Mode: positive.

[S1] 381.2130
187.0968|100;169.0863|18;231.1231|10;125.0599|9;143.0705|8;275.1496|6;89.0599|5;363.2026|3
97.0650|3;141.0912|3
Ion formula C17H33O9+; adduct and structure open. Another ion of the same compound would help confirm this. Confidence 0.94. Retention 5.1 min.
Peaks: 275.1496 C13H23O6+ (loss of C4H10O3); 231.1231 C11H19O5+ (loss of C6H14O4); 187.0968 C9H15O4+ (loss of C8H18O5); 169.0863 C9H13O3+; 143.0705 C7H11O3+; 125.0599 C7H9O2+; 89.0599 C4H9O2+

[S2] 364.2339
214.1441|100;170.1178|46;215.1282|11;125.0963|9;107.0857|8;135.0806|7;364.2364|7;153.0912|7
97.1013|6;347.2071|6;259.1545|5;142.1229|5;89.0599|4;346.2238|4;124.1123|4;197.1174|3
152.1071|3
Ion formula C17H34NO7+; adduct and structure open. Confidence 1.00. Retention 5.2 min.
Peaks: 364.2364 C17H34NO7+ (precursor); 347.2071 C17H31O7+ (loss of NH3); 259.1545 C13H23O5+ (loss of C4H11NO2); 215.1282 C11H19O4+ (loss of C6H15NO3); 214.1441 C11H20NO3+ (loss of C6H14O4); 170.1178 C9H16NO2+ (loss of C8H18O5); 153.0912 C9H13O2+; 142.1229 C8H16NO+; 135.0806 C9H11O+; 125.0963 C8H13O+; 107.0857 C8H11+; 97.1013 C7H13+; 89.0599 C4H9O2+

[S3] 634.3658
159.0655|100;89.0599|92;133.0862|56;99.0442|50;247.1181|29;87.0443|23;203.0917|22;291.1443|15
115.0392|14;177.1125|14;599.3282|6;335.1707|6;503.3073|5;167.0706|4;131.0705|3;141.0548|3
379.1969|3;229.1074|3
Ion C27H56NO15+, likely [M+NH4]+ of C27H52O15; structure open. Confidence 0.98. Retention 5.2 min.
Candidates for C27H52O15 [M+NH4]+, with the chance of each: O=C(O)CCCC(=O)OCCOCCOCCOCCOCCOCCOCCOCCOCCOCCOCCO (in silico) 0.16; none of these 0.84
Peaks: 599.3282 C27H51O14+ (loss of H2O + NH3); 503.3073 C22H47O12+ (loss of C5H9NO3); 335.1707 C15H27O8+; 291.1443 C13H23O7+; 247.1181 C11H19O6+; 203.0917 C9H15O5+; 159.0655 C7H11O4+; 115.0392 C5H7O3+; 99.0442 C5H7O2+; 89.0599 C4H9O2+; 87.0443 C4H7O2+

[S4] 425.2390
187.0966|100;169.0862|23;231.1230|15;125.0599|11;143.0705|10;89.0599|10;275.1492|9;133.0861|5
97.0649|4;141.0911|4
Ion formula probably C19H37O10+. Another ion of the same compound would help confirm this. Confidence 0.87. Retention 5.3 min.
Peaks: 275.1492 C13H23O6+ (loss of C6H14O4); 231.1230 C11H19O5+ (loss of C8H18O5); 187.0966 C9H15O4+; 169.0862 C9H13O3+; 143.0705 C7H11O3+; 125.0599 C7H9O2+; 89.0599 C4H9O2+

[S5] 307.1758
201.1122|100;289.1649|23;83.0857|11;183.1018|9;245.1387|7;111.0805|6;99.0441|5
Ion C14H27O7+, likely [M+H]+ of C14H26O7; structure open. Confidence 1.00. Retention 5.3 min.
Candidates for C14H26O7 [M+H]+, with the chance of each: O=C(O)CCCCCCC(=O)OCCOCCOCCO (in silico) 0.20; none of these 0.80
Peaks: 289.1649 C14H25O6+ (loss of H2O); 245.1387 C12H21O5+ (loss of C2H6O2); 201.1122 C10H17O4+ (loss of C4H10O3); 111.0805 C7H11O+ (loss of C7H16O6); 99.0441 C5H7O2+; 83.0857 C6H11+

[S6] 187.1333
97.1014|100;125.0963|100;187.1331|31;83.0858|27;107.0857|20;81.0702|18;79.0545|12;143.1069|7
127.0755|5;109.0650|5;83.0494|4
Ion formula C10H19O3+; adduct and structure open. Confidence 0.98. Retention 5.1 min.
Peaks: 187.1331 C10H19O3+ (precursor); 143.1069 C8H15O2+ (loss of C2H4O); 127.0755 C7H11O2+ (loss of C3H8O); 125.0963 C8H13O+ (loss of C2H6O2); 109.0650 C7H9O+ (loss of C3H10O2); 107.0857 C8H11+ (loss of C2H8O3); 97.1014 C7H13+ (loss of C3H6O3); 83.0858 C6H11+ (loss of C4H8O3); 81.0702 C6H9+ (loss of C4H10O3); 79.0545 C6H7+ (loss of C4H12O3)

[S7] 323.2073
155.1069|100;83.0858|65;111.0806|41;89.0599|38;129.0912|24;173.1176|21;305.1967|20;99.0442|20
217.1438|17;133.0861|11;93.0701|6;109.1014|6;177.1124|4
Ion C15H31O7+, likely [M+H]+ of C15H30O7; structure open. Confidence 0.96. Retention 5.2 min.
Peaks: 305.1967 C15H29O6+ (loss of H2O); 217.1438 C11H21O4+ (loss of C4H10O3); 173.1176 C9H17O3+ (loss of C6H14O4); 155.1069 C9H15O2+ (loss of C6H16O5); 129.0912 C7H13O2+ (loss of C8H18O5); 111.0806 C7H11O+; 109.1014 C8H13+; 99.0442 C5H7O2+; 93.0701 C7H9+; 89.0599 C4H9O2+; 83.0858 C6H11+

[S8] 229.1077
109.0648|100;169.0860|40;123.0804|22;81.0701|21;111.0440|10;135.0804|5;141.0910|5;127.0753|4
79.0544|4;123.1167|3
Ion C11H17O5+, likely [M+H]+ of C11H16O5; structure open. Confidence 0.95. Retention 5.2 min.
Peaks: 169.0860 C9H13O3+ (loss of C2H4O2); 141.0910 C8H13O2+ (loss of C3H4O3); 135.0804 C9H11O+ (loss of C2H6O4); 127.0753 C7H11O2+ (loss of C4H6O3); 123.0804 C8H11O+ (loss of C3H6O4); 111.0440 C6H7O2+ (loss of C5H10O3); 109.0648 C7H9O+ (loss of C4H8O4); 81.0701 C6H9+ (loss of C5H8O5)

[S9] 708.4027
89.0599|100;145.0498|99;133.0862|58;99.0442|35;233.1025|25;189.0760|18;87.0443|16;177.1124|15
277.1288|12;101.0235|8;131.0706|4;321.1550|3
Ion C30H62NO17+, likely [M+NH4]+ of C30H58O17; structure open. Class: Carboxylic acids and derivatives. Confidence 0.98. Retention 5.2 min.
Candidates for C30H58O17 [M+NH4]+, with the chance of each: O=C(O)CCC(=O)OCCOCCOCCOCCOCCOCCOCCOCCOCCOCCOCCOCCOCCO (in silico) 0.11; none of these 0.89
Peaks: 277.1288 C12H21O7+; 233.1025 C10H17O6+; 189.0760 C8H13O5+; 145.0498 C6H9O4+; 131.0706 C6H11O3+; 101.0235 C4H5O3+; 99.0442 C5H7O2+; 89.0599 C4H9O2+; 87.0443 C4H7O2+

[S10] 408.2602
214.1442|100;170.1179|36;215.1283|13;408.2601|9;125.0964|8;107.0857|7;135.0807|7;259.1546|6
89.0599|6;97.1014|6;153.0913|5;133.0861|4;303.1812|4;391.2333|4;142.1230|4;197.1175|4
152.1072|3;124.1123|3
Formula only (level 4): ion C19H38NO8+; adduct uncertain. Retention 5.4 min.
Peaks: 408.2601 C19H38NO8+ (precursor); 391.2333 C19H35O8+ (loss of NH3); 303.1812 C15H27O6+ (loss of C4H11NO2); 259.1546 C13H23O5+ (loss of C6H15NO3); 215.1283 C11H19O4+ (loss of C8H19NO4); 214.1442 C11H20NO3+ (loss of C8H18O5); 170.1179 C9H16NO2+; 153.0913 C9H13O2+; 135.0807 C9H11O+; 125.0964 C8H13O+; 107.0857 C8H11+; 97.1014 C7H13+; 89.0599 C4H9O2+

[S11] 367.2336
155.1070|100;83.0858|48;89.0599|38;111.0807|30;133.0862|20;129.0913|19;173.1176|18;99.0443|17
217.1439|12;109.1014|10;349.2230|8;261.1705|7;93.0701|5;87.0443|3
Ion formula C17H35O8+; adduct and structure open. Another ion of the same compound would help confirm this. Confidence 0.96. Retention 5.4 min.
Peaks: 349.2230 C17H33O7+ (loss of H2O); 261.1705 C13H25O5+ (loss of C4H10O3); 217.1439 C11H21O4+ (loss of C6H14O4); 173.1176 C9H17O3+ (loss of C8H18O5); 155.1070 C9H15O2+; 129.0913 C7H13O2+; 111.0807 C7H11O+; 109.1014 C8H13+; 99.0443 C5H7O2+; 93.0701 C7H9+; 89.0599 C4H9O2+; 83.0858 C6H11+

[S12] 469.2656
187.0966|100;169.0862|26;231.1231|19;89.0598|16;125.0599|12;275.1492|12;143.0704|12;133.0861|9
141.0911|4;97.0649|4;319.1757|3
Ion C21H41O11+, likely [M+H]+ of C21H40O11; structure open. Confidence 0.91. Retention 5.4 min.
Peaks: 275.1492 C13H23O6+ (loss of C8H18O5); 231.1231 C11H19O5+; 187.0966 C9H15O4+; 169.0862 C9H13O3+; 143.0704 C7H11O3+; 141.0911 C8H13O2+; 125.0599 C7H9O2+; 97.0649 C6H9O+; 89.0598 C4H9O2+

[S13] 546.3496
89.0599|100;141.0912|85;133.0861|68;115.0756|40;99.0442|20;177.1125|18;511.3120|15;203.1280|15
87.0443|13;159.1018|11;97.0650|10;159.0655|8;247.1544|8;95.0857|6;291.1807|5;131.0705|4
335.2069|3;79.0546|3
Ion C24H52NO12+, likely [M+NH4]+ of C24H48O12; structure open. Confidence 1.00. Retention 5.4 min.
Peaks: 511.3120 C24H47O11+ (loss of H2O + NH3); 291.1807 C14H27O6+; 247.1544 C12H23O5+; 203.1280 C10H19O4+; 159.1018 C8H15O3+; 159.0655 C7H11O4+; 141.0912 C8H13O2+; 115.0756 C6H11O2+; 99.0442 C5H7O2+; 97.0650 C6H9O+; 95.0857 C7H11+; 89.0599 C4H9O2+; 87.0443 C4H7O2+

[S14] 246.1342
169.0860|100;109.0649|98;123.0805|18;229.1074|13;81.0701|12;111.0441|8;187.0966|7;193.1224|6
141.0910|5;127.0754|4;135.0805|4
Ion C11H20NO5+, likely [M+NH4]+ of C11H16O5; structure open. Confidence 0.99. Retention 5.2 min.
Peaks: 229.1074 C11H17O5+ (loss of NH3); 187.0966 C9H15O4+ (loss of C2H5NO); 169.0860 C9H13O3+ (loss of C2H7NO2); 141.0910 C8H13O2+ (loss of C3H7NO3); 127.0754 C7H11O2+ (loss of C4H9NO3); 123.0805 C8H11O+ (loss of C3H9NO4); 111.0441 C6H7O2+ (loss of C5H13NO3); 109.0649 C7H9O+ (loss of C4H11NO4); 81.0701 C6H9+ (loss of C5H11NO5)

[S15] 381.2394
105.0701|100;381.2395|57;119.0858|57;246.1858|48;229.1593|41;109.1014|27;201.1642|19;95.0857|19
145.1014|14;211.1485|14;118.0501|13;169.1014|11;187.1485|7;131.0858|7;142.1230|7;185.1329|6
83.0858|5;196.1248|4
The ion is best explained as C20H33N2O5+. Retention 5.4 min.
Peaks: 381.2395 C20H33N2O5+ (precursor); 246.1858 C16H24NO+ (loss of C4H9NO4); 229.1593 C16H21O+ (loss of C4H12N2O4); 201.1642 C15H21+ (loss of C5H12N2O5); 187.1485 C14H19+ (loss of C6H14N2O5); 185.1329 C14H17+ (loss of C6H16N2O5); 169.1014 C13H13+; 145.1014 C11H13+; 142.1230 C8H16NO+; 131.0858 C10H11+; 119.0858 C9H11+; 118.0501 C4H8NO3+; 109.1014 C8H13+; 105.0701 C8H9+; 95.0857 C7H11+; 83.0858 C6H11+

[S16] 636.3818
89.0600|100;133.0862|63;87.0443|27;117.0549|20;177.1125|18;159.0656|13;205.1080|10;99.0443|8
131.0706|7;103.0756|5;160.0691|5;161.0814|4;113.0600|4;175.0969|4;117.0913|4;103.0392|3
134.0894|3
Ion C27H58NO15+, likely [M+NH4]+ of C27H54O15; structure open. Class: Carboxylic acids and derivatives. Confidence 0.96. Retention 5.2 min.
Candidates for C27H54O15 [M+NH4]+, with the chance of each: O=C(O)CCOCCOCCOCCOCCOCCOCCOCCOCCOCCOCCOCCOCCO 0.18; COC(=O)COCCOCCOCCOCCOCCOCCOCCOCCOCCOCCOCCOCCO 0.13; O=COCCOCCOCCOCCOCCOCCOCCOCCOCCOCCOCCOCCOCCO (in silico) 0.05; none of these 0.64
Peaks: 205.1080 C9H17O5+; 161.0814 C7H13O4+; 159.0656 C7H11O4+; 131.0706 C6H11O3+; 117.0549 C5H9O3+; 103.0756 C5H11O2+; 99.0443 C5H7O2+; 89.0600 C4H9O2+; 87.0443 C4H7O2+

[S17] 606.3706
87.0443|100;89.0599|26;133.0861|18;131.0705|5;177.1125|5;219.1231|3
Ion C26H56NO14+, likely [M+NH4]+ of C26H52O14; structure open. Class: Carboxylic acids and derivatives. Confidence 1.00. Retention 5.2 min.
Candidates for C26H52O14 [M+NH4]+, with the chance of each: CC(=O)OCCOCCOCCOCCOCCOCCOCCOCCOCCOCCOCCOCCO (in silico) 0.23; none of these 0.77
Peaks: 131.0705 C6H11O3+; 89.0599 C4H9O2+; 87.0443 C4H7O2+

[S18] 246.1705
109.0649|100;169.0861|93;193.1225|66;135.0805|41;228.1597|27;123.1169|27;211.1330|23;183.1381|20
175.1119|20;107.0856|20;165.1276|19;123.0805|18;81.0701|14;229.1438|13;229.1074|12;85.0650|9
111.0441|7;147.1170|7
Ion formula C12H24NO4+; adduct and structure open. Confidence 1.00. Retention 5.3 min.
Peaks: 229.1438 C12H21O4+ (loss of NH3); 228.1597 C12H22NO3+ (loss of H2O); 211.1330 C12H19O3+ (loss of H2O + NH3); 193.1225 C12H17O2+ (loss of 2 H2O + NH3); 183.1381 C11H19O2+ (loss of CH5NO2); 175.1119 C12H15O+ (loss of H9NO3); 169.0861 C9H13O3+ (loss of C3H11NO); 165.1276 C11H17O+ (loss of CH7NO3); 147.1170 C11H15+ (loss of CH9NO4); 135.0805 C9H11O+ (loss of C3H13NO3); 123.1169 C9H15+ (loss of C3H9NO4); 123.0805 C8H11O+ (loss of C4H13NO3); 111.0441 C6H7O2+ (loss of C6H17NO2); 109.0649 C7H9O+ (loss of C5H15NO3); 107.0856 C8H11+ (loss of C4H13NO4); 85.0650 C5H9O+ (loss of C7H15NO3); 81.0701 C6H9+ (loss of C6H15NO4)

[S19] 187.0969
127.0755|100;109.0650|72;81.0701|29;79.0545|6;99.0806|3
Ion formula C9H15O4+; adduct and structure open. Confidence 1.00. Retention 5.4 min.
Peaks: 127.0755 C7H11O2+ (loss of C2H4O2); 109.0650 C7H9O+ (loss of C2H6O3); 81.0701 C6H9+ (loss of C3H6O4); 79.0545 C6H7+ (loss of C3H8O4)

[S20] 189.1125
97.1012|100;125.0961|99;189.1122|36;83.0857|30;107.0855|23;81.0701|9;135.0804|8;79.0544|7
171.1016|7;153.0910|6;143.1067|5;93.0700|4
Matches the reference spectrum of Azelaic acid. Formula C9H16O4, ion [M+H]+, structure O=C(O)CCCCCCCC(=O)O. In shorthand, FA 9:1;O2. Compound class: Lipids and lipid-like molecules > Fatty Acyls. Retention 5.3 min.
Peaks: 189.1122 C9H17O4+ (precursor); 171.1016 C9H15O3+ (loss of H2O); 153.0910 C9H13O2+ (loss of 2 H2O); 143.1067 C8H15O2+ (loss of CH2O2); 135.0804 C9H11O+ (loss of 3 H2O); 125.0961 C8H13O+ (loss of CH2O2 + H2O); 107.0855 C8H11+ (loss of CH6O4); 97.1012 C7H13+ (loss of C2H4O4); 93.0700 C7H9+ (loss of C2H8O4); 83.0857 C6H11+ (loss of C3H6O4); 81.0701 C6H9+ (loss of C3H8O4); 79.0544 C6H7+ (loss of C3H10O4)

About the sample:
Source given for the study: environmental samples
Mass spectrometer: Q Exactive
Material: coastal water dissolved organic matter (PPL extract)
Project: IB Spray-Bio-DOM 2019 - Non-targted Metabolomics from Seaspray-Aerosol and River and Ocean DOM
Accession: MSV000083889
